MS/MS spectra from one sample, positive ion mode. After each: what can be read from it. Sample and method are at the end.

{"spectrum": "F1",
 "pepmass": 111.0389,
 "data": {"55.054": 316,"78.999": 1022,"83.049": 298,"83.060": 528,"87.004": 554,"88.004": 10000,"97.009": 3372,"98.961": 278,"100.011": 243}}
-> Unknown. RT 5.9 min.

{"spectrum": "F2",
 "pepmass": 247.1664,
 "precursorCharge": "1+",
 "data": {"55.054": 310,"56.965": 242,"57.070": 271,"67.054": [556, "C5H7+"],"69.070": 318,"72.081": 257,"79.054": [422, "C6H7+"],"81.070": [610, "C6H9+"],"83.060": 251,"91.054": 357,"93.070": [681, "C7H9+"],"95.085": [573, "C7H11+"],"107.085": [534, "C8H11+"],"109.101": 253,"120.081": 367,"121.101": 695,"124.087": [10000, "C6H10N3+"],"135.116": 509,"148.087": 392,"149.012": 235,"149.132": 316,"164.986": 338,"182.996": 1035,"201.007": 733,"206.012": 337,"247.168": [570, "C12H19N6+ (precursor)"]}}
-> Ion formula C12H19N6+; adduct and structure open. Confidence 0.98. RT 6.1 min.

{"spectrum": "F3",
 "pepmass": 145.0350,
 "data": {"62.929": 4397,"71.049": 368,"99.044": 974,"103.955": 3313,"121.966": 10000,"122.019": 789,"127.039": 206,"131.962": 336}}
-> No confident match or formula. RT 6.1 min.

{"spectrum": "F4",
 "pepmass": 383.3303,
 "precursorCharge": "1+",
 "data": {"55.054": [936, "C4H7+"],"57.070": [1899, "C4H9+"],"67.054": [1971, "C5H7+"],"69.070": [1538, "C5H9+"],"71.085": 1175,"79.054": [442, "C6H7+"],"81.070": [4678, "C6H9+"],"83.085": [1700, "C6H11+"],"91.054": [605, "C7H7+"],"93.070": [1624, "C7H9+"],"95.085": [4526, "C7H11+"],"97.101": [488, "C7H13+"],"105.070": [1471, "C8H9+"],"107.085": [1949, "C8H11+"],"109.101": [2086, "C8H13+"],"119.085": [1337, "C9H11+"],"121.101": [544, "C9H13+"],"123.117": [560, "C9H15+"],"131.085": [409, "C10H11+"],"133.101": [363, "C10H13+"],"135.117": [1506, "C10H15+"],"147.117": [1982, "C11H15+"],"149.132": [969, "C11H17+"],"159.117": [452, "C12H15+"],"161.132": [1426, "C12H17+"],"175.112": 602,"247.242": 470,"383.329": [10000, "C27H43O+ (precursor)"]}}
-> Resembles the [M+H-2H2O]+ spectrum of Protopanaxadiol (CC(C)=CCCC(C)(O)C1CCC2(C)C1C(O)CC1C3(C)CCC(O)C(C)(C)C3CCC12C, m/z 425.3778); the precursor differs by -C3H6. That gives C27H43O+. The scaffold is a hypothesis. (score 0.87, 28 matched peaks). RT 6.5 min.

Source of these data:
Source: Mus musculus
MS platform: Q Exactive
This injection: method: C8 reverse phase, positive ESI, Q Exactive Plus, ddMS2; time: 12 days; material: stomach tissue; stomach position: middle; health: Chagas disease (infected)
Study: Mice GIMap Stomach Positive
Repository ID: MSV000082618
